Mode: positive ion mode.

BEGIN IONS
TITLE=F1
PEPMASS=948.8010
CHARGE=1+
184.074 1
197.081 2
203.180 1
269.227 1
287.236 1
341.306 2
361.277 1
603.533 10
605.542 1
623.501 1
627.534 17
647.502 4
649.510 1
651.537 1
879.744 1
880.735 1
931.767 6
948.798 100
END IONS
The ion is C61H106NO6+. Class: Glycerolipids. Retention 621 s.
Assigned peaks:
m/z 948.798 C61H106NO6+ (precursor)
m/z 879.744 C57H99O6+ loss of C4H7N
m/z 651.537 C43H71O4+
m/z 647.502 C43H67O4+
m/z 627.534 C41H71O4+
m/z 603.533 C39H71O4+
m/z 341.306 C21H41O3+
m/z 287.236 C20H31O+
m/z 269.227 C20H29+
m/z 203.180 C15H23+
m/z 197.081 C10H13O4+

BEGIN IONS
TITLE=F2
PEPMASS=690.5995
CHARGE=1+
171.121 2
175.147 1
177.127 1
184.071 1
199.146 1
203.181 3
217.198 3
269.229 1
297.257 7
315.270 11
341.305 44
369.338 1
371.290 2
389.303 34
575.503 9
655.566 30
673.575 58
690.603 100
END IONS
Lipid: DG 18:0_22:4 (C43H76O5, [M+NH4]+). Chain lengths come from the fragments; sn-positions and double-bond positions are open. Retention 501 s.
Assigned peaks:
m/z 690.603 C43H80NO5+ (precursor)
m/z 673.575 C43H77O5+ loss of NH3
m/z 655.566 C43H75O4+ loss of H2O + NH3
m/z 575.503 C37H67O4+ loss of C6H13NO
m/z 389.303 C25H41O3+
m/z 341.305 C21H41O3+
m/z 315.270 C22H35O+
m/z 297.257 C22H33+

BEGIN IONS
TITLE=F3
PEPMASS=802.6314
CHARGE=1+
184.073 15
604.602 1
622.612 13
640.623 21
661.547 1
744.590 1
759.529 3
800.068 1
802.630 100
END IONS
Lipid: PC 37:1 (C45H88NO8P, [M+H]+). Retention 470 s.
Assigned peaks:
m/z 802.630 C45H89NO8P+ (precursor)
m/z 640.623 C40H82NO4+ loss of C5H7O4P
m/z 622.612 C40H80NO3+ loss of C5H9O5P
m/z 184.073 C5H15NO4P+

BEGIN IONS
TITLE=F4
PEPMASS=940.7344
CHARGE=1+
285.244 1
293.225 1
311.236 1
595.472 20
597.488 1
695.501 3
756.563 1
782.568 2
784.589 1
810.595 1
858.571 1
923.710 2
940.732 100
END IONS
Level 3: TG 58:12 | C61H94O6 | [M+NH4]+. Only the total of carbons and double bonds is known. Retention 584 s.
Assigned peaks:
m/z 940.732 C61H98NO6+ (precursor)
m/z 923.710 C61H95O6+ loss of NH3
m/z 784.589 C51H78NO5+ loss of C10H20O
m/z 782.568 C51H76NO5+ loss of C10H22O
m/z 695.501 C47H67O4+
m/z 595.472 C39H63O4+
m/z 285.244 C17H33O3+

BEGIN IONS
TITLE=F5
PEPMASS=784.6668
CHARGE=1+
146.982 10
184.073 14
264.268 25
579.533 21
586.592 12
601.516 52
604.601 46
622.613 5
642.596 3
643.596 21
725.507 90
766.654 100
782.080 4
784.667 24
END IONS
[M+H]+ of HexCer 40:1;O2, C46H89NO8. Retention 473 s.
Assigned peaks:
m/z 784.667 C46H90NO8+ (precursor)
m/z 766.654 C46H88NO7+ loss of H2O
m/z 622.613 C40H80NO3+ loss of C6H10O5
m/z 604.601 C40H78NO2+ loss of C6H12O6
m/z 586.592 C40H76NO+ loss of C6H14O7
m/z 579.533 C37H71O4+
m/z 264.268 C18H34N+
m/z 184.073 C9H12O4+•

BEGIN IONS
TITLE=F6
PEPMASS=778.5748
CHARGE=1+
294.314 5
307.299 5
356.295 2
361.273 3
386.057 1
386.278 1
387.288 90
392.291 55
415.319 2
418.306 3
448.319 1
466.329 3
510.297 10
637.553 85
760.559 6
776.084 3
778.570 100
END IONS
Likely formula C45H80NO7P ([M+H]+, ion C45H81NO7P+). Class: Glycerophospholipids. Retention 439 s.
Assigned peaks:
m/z 778.570 C45H81NO7P+ (precursor)
m/z 760.559 C45H79NO6P+ loss of H2O
m/z 510.297 C27H45NO6P+
m/z 392.291 C20H43NO4P+
m/z 387.288 C25H39O3+
m/z 307.299 C21H39O+
m/z 294.314 C20H40N+

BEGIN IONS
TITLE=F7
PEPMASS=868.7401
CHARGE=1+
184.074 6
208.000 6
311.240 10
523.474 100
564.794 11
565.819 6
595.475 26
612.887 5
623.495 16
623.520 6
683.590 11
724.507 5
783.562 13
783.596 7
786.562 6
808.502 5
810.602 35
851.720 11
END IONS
Likely formula C55H94O6 ([M+NH4]+, ion C55H98NO6+). Retention 603 s.
Assigned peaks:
m/z 623.520 C38H71O6+
m/z 623.495 C40H65NO4+•
m/z 595.475 C39H63O4+
m/z 523.474 C33H63O4+

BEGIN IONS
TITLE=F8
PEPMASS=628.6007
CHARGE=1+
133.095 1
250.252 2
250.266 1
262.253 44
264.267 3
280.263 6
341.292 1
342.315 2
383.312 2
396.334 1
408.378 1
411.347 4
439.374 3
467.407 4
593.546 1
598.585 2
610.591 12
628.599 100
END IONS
Likely formula C42H79NO3 ([M+H-H2O]+, ion C42H78NO2+). Retention 487 s.
Assigned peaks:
m/z 628.599 C42H78NO2+ (precursor)
m/z 610.591 C42H76NO+ loss of H2O
m/z 280.263 C18H34NO+
m/z 262.253 C18H32N+
m/z 250.252 C17H32N+

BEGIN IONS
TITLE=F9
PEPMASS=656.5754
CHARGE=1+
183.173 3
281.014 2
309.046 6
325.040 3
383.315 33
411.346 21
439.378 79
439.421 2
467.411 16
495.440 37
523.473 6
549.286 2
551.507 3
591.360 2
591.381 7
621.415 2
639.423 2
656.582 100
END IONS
Ion formula probably C39H78NO6+. Retention 523 s.
Assigned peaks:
m/z 656.582 C39H78NO6+ (precursor)
m/z 523.473 C33H63O4+ loss of C6H15NO2
m/z 495.440 C31H59O4+ loss of C8H19NO2
m/z 467.411 C29H55O4+ loss of C10H23NO2
m/z 439.378 C27H51O4+
m/z 411.346 C25H47O4+
m/z 383.315 C23H43O4+

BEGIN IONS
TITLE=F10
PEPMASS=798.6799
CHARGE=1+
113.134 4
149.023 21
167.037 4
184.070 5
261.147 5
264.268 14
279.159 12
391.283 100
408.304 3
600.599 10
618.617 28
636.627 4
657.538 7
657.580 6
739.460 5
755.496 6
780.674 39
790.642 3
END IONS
Likely formula C47H91NO8 ([M+H]+, ion C47H92NO8+). Retention 488 s.
Assigned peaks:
m/z 780.674 C47H90NO7+ loss of H2O
m/z 636.627 C41H82NO3+ loss of C6H10O5
m/z 618.617 C41H80NO2+ loss of C6H12O6
m/z 391.283 C24H39O4+
m/z 279.159 C16H23O4+
m/z 264.268 C18H34N+
m/z 261.147 C16H21O3+
m/z 149.023 C8H5O3+

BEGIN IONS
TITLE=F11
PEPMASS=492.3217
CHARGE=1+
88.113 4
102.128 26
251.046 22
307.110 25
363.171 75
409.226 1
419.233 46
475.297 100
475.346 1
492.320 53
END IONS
The ion is C28H47NO4P+. Retention 1172 s.
Assigned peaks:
m/z 492.320 C28H47NO4P+ (precursor)
m/z 475.297 C28H44O4P+ loss of NH3
m/z 419.233 C24H36O4P+ loss of C4H11N
m/z 363.171 C20H28O4P+ loss of C8H19N
m/z 307.110 C16H20O4P+ loss of C12H27N
m/z 251.046 C12H12O4P+

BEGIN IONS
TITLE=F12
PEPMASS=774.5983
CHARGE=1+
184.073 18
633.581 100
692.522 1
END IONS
The ion is C43H85NO8P+. Class: Glycerophospholipids. Retention 478 s.
Assigned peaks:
m/z 633.581 C41H77O4+ loss of C2H8NO4P
m/z 184.073 C5H15NO4P+

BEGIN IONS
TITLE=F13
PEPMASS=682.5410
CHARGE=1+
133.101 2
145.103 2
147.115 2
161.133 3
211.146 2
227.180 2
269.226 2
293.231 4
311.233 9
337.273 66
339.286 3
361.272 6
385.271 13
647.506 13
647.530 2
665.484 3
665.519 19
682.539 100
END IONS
Lipid: DG 40:8 (C43H68O5, [M+NH4]+). Sum composition; the individual chains are not resolved. Retention 426 s.
Assigned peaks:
m/z 682.539 C43H72NO5+ (precursor)
m/z 647.506 C43H67O4+ loss of H2O + NH3
m/z 385.271 C25H37O3+
m/z 361.272 C23H37O3+
m/z 337.273 C21H37O3+
m/z 293.231 C15H33O5+
m/z 161.133 C12H17+

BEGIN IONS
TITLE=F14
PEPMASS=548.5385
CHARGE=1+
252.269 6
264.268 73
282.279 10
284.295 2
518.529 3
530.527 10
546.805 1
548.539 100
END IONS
Level 3: Cer 18:1;O2/18:0 | C36H71NO3 | [M+H-H2O]+. Double-bond positions are not determined. Retention 444 s.
Assigned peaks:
m/z 548.539 C36H70NO2+ (precursor)
m/z 530.527 C36H68NO+ loss of H2O
m/z 518.529 C35H68NO+ loss of CH2O
m/z 282.279 C18H36NO+
m/z 264.268 C18H34N+
m/z 252.269 C17H34N+

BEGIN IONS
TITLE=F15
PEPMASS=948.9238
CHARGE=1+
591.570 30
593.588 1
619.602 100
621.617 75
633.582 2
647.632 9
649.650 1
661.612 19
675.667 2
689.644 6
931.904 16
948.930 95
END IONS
Ion formula probably C61H122NO5+. Retention 720 s.
Assigned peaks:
m/z 948.930 C61H122NO5+ (precursor)
m/z 931.904 C61H119O5+ loss of NH3
m/z 647.632 C43H83O3+
m/z 621.617 C41H81O3+
m/z 619.602 C41H79O3+
m/z 591.570 C39H75O3+

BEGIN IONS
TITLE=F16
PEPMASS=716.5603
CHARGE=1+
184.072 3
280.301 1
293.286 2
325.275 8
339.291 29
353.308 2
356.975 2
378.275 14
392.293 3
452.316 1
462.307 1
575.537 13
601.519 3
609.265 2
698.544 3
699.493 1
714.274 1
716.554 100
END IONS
The ion is C40H79NO7P+. Class: Glycerophospholipids. Retention 449 s.
Assigned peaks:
m/z 716.554 C40H79NO7P+ (precursor)
m/z 698.544 C40H77NO6P+ loss of H2O
m/z 601.519 C39H69O4+ loss of CH10NO3P
m/z 575.537 C38H71O3+ loss of C2H8NO4P
m/z 378.275 C19H41NO4P+
m/z 339.291 C21H39O3+
m/z 325.275 C20H37O3+
m/z 293.286 C20H37O+
m/z 280.301 C19H38N+

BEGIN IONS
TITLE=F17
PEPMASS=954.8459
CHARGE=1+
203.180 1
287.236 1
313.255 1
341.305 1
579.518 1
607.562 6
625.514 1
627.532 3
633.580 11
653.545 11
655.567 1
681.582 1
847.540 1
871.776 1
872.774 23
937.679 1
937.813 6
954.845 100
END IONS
The ion is C61H112NO6+. Retention 648 s.
Assigned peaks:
m/z 954.845 C61H112NO6+ (precursor)
m/z 872.774 C55H102NO6+ loss of C6H10
m/z 681.582 C45H77O4+
m/z 655.567 C43H75O4+
m/z 633.580 C41H77O4+
m/z 627.532 C41H71O4+
m/z 607.562 C39H75O4+
m/z 341.305 C21H41O3+
m/z 287.236 C20H31O+

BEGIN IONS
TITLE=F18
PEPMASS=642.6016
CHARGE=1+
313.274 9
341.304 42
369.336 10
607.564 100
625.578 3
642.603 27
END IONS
diacylglycerol; DG 18:0_18:0; C39H76O5; [M+NH4]+. Retention 528 s.
Assigned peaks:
m/z 642.603 C39H80NO5+ (precursor)
m/z 607.564 C39H75O4+ loss of H2O + NH3
m/z 369.336 C23H45O3+
m/z 341.304 C21H41O3+
m/z 313.274 C19H37O3+

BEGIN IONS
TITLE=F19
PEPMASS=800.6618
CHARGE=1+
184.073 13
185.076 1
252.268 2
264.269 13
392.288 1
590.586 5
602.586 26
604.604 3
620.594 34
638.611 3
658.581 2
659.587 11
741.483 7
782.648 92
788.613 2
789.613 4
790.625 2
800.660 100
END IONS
Likely formula C46H89NO9 ([M+H]+, ion C46H90NO9+). Class: Fatty Acyls. Retention 463 s.
Assigned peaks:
m/z 800.660 C46H90NO9+ (precursor)
m/z 782.648 C46H88NO8+ loss of H2O
m/z 620.594 C40H78NO3+ loss of C6H12O6
m/z 602.586 C40H76NO2+ loss of C6H14O7
m/z 590.586 C39H76NO2+
m/z 264.269 C18H34N+
m/z 184.073 C9H12O4+•

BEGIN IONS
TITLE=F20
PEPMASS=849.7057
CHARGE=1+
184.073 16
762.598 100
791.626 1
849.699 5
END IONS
The ion is C47H98N2O8P+. Retention 440 s.
Assigned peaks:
m/z 849.699 C47H98N2O8P+ (precursor)
m/z 762.598 C42H85NO8P+ loss of C5H13N
m/z 184.073 C5H15NO4P+

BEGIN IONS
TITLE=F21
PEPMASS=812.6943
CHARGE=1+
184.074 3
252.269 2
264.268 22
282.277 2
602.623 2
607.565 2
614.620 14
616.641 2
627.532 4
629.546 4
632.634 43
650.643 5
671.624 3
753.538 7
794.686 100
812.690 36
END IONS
Likely formula C48H93NO8 ([M+H]+, ion C48H94NO8+). Class: Sphingolipids. Retention 496 s.
Assigned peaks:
m/z 812.690 C48H94NO8+ (precursor)
m/z 794.686 C48H92NO7+ loss of H2O
m/z 650.643 C42H84NO3+ loss of C6H10O5
m/z 632.634 C42H82NO2+ loss of C6H12O6
m/z 614.620 C42H80NO+ loss of C6H14O7
m/z 264.268 C18H34N+

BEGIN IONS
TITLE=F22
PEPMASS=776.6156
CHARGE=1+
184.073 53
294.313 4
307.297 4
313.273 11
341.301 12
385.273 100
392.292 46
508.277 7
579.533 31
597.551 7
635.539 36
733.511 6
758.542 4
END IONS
[M+H]+ of PC 35:0, C43H86NO8P (rule-based lipid annotation). Only the total of carbons and double bonds is known. Retention 452 s.
Assigned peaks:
m/z 635.539 C36H76O6P+ loss of C7H11NO2
m/z 579.533 C37H71O4+ loss of C6H16NO4P
m/z 392.292 C20H43NO4P+
m/z 313.273 C19H37O3+
m/z 184.073 C5H15NO4P+

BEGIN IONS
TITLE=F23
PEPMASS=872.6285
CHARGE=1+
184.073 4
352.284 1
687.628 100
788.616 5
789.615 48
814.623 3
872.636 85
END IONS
The ion is C48H91NO10P+. Class: Glycerophospholipids. Retention 446 s.
Assigned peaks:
m/z 872.636 C48H91NO10P+ (precursor)
m/z 788.616 C44H87NO8P+ loss of C4H4O2
m/z 687.628 C45H83O4+ loss of C3H8NO6P
m/z 184.073 C5H15NO4P+

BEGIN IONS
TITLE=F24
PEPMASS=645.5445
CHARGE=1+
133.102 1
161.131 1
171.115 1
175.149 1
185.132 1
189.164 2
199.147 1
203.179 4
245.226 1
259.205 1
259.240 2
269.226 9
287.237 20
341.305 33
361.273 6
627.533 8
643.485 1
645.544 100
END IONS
The ion is C41H73O5+. Retention 483 s.
Assigned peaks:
m/z 645.544 C41H73O5+ (precursor)
m/z 627.533 C41H71O4+ loss of H2O
m/z 361.273 C23H37O3+
m/z 341.305 C21H41O3+
m/z 287.237 C20H31O+
m/z 269.226 C20H29+
m/z 259.240 C19H31+
m/z 203.179 C15H23+
m/z 189.164 C14H21+

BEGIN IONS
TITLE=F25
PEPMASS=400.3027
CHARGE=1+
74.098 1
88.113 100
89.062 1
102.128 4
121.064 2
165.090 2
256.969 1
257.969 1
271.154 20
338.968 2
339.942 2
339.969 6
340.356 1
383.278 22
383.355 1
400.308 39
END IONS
The ion is C22H42NO5+. Retention 1030 s.
Assigned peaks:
m/z 400.308 C22H42NO5+ (precursor)
m/z 383.278 C22H39O5+ loss of NH3
m/z 271.154 C14H23O5+ loss of C8H19N

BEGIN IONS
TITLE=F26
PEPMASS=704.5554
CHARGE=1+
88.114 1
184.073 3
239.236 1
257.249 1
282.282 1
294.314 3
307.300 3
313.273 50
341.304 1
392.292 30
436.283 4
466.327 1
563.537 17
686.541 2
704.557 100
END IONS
The ion is C39H79NO7P+. Retention 452 s.
Assigned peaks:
m/z 704.557 C39H79NO7P+ (precursor)
m/z 563.537 C37H71O3+ loss of C2H8NO4P
m/z 436.283 C21H43NO6P+
m/z 392.292 C20H43NO4P+
m/z 313.273 C19H37O3+
m/z 307.300 C21H39O+
m/z 294.314 C20H40N+
m/z 184.073 C5H15NO4P+

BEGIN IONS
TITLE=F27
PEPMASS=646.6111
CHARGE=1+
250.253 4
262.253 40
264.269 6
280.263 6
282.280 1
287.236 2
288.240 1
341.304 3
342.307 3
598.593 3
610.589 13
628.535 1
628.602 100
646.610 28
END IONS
The ion is C42H80NO3+. Retention 485 s.
Assigned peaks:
m/z 646.610 C42H80NO3+ (precursor)
m/z 628.602 C42H78NO2+ loss of H2O
m/z 610.589 C42H76NO+ loss of 2 H2O
m/z 280.263 C18H34NO+
m/z 264.269 C18H34N+
m/z 262.253 C18H32N+

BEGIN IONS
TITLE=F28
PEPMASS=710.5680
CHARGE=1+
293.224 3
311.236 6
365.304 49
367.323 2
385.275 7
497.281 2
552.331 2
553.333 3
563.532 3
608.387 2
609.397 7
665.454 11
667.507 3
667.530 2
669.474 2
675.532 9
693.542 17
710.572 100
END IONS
Fragments are those of a diacylglycerol. Mass fits DG 20:2_22:6, C45H72O5, as [M+NH4]+. Chain lengths come from the fragments; sn-positions and double-bond positions are open. Retention 457 s.
Assigned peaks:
m/z 710.572 C45H76NO5+ (precursor)
m/z 693.542 C45H73O5+ loss of NH3
m/z 675.532 C45H71O4+ loss of H2O + NH3
m/z 667.530 C43H71O5+ loss of C2H5N
m/z 385.275 C25H37O3+
m/z 365.304 C23H41O3+
m/z 311.236 C22H31O+
m/z 293.224 C22H29+

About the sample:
Organism: Mus musculus
Study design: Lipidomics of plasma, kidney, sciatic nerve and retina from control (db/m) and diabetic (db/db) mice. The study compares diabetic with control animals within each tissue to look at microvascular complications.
Genotype: db/m
Enos background: +/+
Material: retina
Health: control
Data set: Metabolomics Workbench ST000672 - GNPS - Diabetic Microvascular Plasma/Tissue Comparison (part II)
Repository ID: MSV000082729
